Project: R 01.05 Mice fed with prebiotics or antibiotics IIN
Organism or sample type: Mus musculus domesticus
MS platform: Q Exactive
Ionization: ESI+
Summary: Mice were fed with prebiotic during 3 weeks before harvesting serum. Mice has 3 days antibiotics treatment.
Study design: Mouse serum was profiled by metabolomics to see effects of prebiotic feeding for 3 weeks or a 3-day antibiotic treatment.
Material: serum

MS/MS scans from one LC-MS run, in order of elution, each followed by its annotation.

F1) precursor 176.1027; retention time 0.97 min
[56.050, 72%] <C3H6N+>, [56.966, 5%], [60.056, 6%], [67.895, 3%], [70.066, 62%] <C4H8N+>, [71.050, 12%] <C4H7O+>, [74.061, 8%] <C3H8NO+>, [102.055, 100%] <C4H8NO2+ loss of C2H6N2O>, [113.071, 31%] <C5H9N2O+ loss of CH5NO2>, [113.079, 7%], [114.055, 7%] <C5H8NO2+ loss of CH6N2O>, [115.087, 9%] <C5H11N2O+ loss of CH3NO2>, [116.071, 6%] <C5H10NO2+ loss of CH4N2O>, [117.055, 5%] <C5H9O3+ loss of CH5N3>, [125.003, 5%], [130.050, 10%] <C5H8NO3+ loss of CH6N2>, [130.097, 13%] <C5H12N3O+ loss of CH2O2>, [131.081, 9%] <C5H11N2O2+ loss of CH3NO>, [132.066, 6%] <C5H10NO3+ loss of CH4N2>, [159.076, 48%] <C6H11N2O3+ loss of NH3>, [160.060, 9%], [176.103, 24%] <precursor>
Call: Composition C6H14N3O3+; not identified further.

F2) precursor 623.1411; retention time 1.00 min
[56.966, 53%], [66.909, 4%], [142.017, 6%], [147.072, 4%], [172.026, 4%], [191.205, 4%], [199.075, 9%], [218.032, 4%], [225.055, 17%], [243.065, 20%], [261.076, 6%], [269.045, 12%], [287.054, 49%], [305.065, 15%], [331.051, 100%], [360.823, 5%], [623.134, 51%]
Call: Unassigned.

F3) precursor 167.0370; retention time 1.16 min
[57.034, 60%] <C3H5O+>, [65.006, 68%] <CH5OS+>, [84.960, 20%], [85.029, 22%] <C4H5O2+ loss of CH6O2S>, [102.971, 5%], [103.039, 100%] <C4H7O3+ loss of CH4OS>, [121.032, 60%] <C4H9O2S+ loss of CH2O2>, [150.055, 15%], [167.037, 10%] <precursor>
Call: C5H11O4S+; most likely C5H10O4S as [M+H]+. No structure assigned.
Possible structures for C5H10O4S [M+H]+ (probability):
  2-hydroxy-4-methylsulfinylbutanoic acid, CS(=O)CCC(O)C(=O)O: 26%
  something else: 74%

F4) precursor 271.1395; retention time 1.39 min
[57.071, 8%] <C4H9+>, [69.070, 8%] <C5H9+>, [69.986, 5%], [70.066, 64%] <C4H8N+>, [71.050, 8%] <C4H7O+>, [71.086, 7%] <C5H11+>, [74.921, 6%], [81.070, 6%] <C6H9+>, [114.067, 11%] <C4H8N3O+>, [116.071, 18%] <C5H10NO2+>, [138.103, 10%] <C7H12N3+>, [166.097, 38%], [214.899, 6%], [229.130, 23%] <C9H17N4O3+ loss of C2H2O>, [271.139, 100%] <precursor>
Call: C11H19N4O4+; most likely C11H18N4O4 as [M+H]+. No structure assigned. Likely class: Carboxylic acids and derivatives.
Possible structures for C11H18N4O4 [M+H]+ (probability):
  CC(=O)NC(CCCN=C1NC(=O)C(C)N1)C(=O)O (in silico): 16%
  something else: 84%

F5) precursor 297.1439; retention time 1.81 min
[57.071, 6%] <C4H9+>, [60.045, 8%] <C2H6NO+>, [67.055, 11%] <C5H7+>, [74.025, 4%] <C2H4NO2+>, [84.081, 65%] <C5H10N+>, [85.065, 8%] <C5H9O+>, [94.023, 4%], [108.045, 20%] <C6H6NO+>, [116.966, 4%], [126.055, 28%] <C6H8NO2+>, [126.092, 11%] <C7H12NO+>, [130.086, 26%] <C6H12NO2+>, [185.156, 3%], [251.235, 4%], [279.230, 4%], [297.144, 100%] <precursor>
Call: Composition C14H21N2O5+; not identified further. Likely class: Carboxylic acids and derivatives.
Possible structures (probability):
  CC(=O)NC(CCCC[n+]1ccc(CO)c(O)c1)C(=O)O as [M]+: 10%
  CC(=O)NC(CCCC[n+]1cc(O)cc(CO)c1)C(=O)O as [M]+: 8%
  CC(=O)NC(CCCC[n+]1cc([O-])ccc1CO)C(=O)O as [M]+: 7%
  something else: 75%

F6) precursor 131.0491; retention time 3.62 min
[53.039, 4%], [71.930, 5%], [75.027, 3%], [86.097, 11%], [93.037, 13%], [97.008, 7%], [103.055, 100%] <C8H7+ loss of CO>, [107.951, 4%], [125.961, 5%], [131.051, 6%]
Call: [M+H-H2O]+, C9H8O2, O=C(O)C=Cc1ccccc1, Cinnamic acid [level 2] Stereochemistry is not determined. Belongs to Phenylpropanoids and polyketides > Cinnamic acids and derivatives.

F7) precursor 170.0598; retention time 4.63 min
[55.935, 7%], [70.959, 2%], [88.969, 2%], [92.050, 3%], [93.058, 4%], [97.008, 4%], [115.055, 20%] <C9H7+ loss of C2HNO>, [120.023, 1%], [128.951, 11%], [142.065, 21%] <C10H8N+ loss of CO>, [146.961, 7%], [148.019, 3%], [156.161, 1%], [170.060, 100%] <precursor>
Call: Composition C11H8NO+; not identified further. Possibly formed in the source.

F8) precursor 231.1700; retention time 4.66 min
[55.055, 23%] <C4H7+>, [55.935, 8%], [56.050, 15%] <C3H6N+>, [60.081, 5%] <C3H10N+>, [69.071, 9%] <C5H9+>, [72.081, 100%] <C4H10N+>, [84.081, 5%] <C5H10N+>, [85.029, 10%] <C4H5O2+>, [86.097, 25%] <C5H12N+>, [100.076, 25%] <C5H10NO+>, [130.050, 7%] <C5H8NO3+>, [132.102, 16%] <C6H14NO2+ loss of C5H9NO>, [168.138, 12%] <C10H18NO+ loss of CH5NO2>, [214.144, 34%] <C11H20NO3+ loss of NH3>, [231.170, 22%] <precursor>
Call: C11H23N2O3+; most likely C11H22N2O3 as [M+H]+. No structure assigned. Likely class: Carboxylic acids and derivatives.
Possible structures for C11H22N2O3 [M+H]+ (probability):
  Valylleucine, CC(C)CC(NC(=O)C(N)C(C)C)C(=O)O: 15%
  ValylIsoleucine, CCC(C)C(NC(=O)C(N)C(C)C)C(=O)O: 9%
  something else: 76%
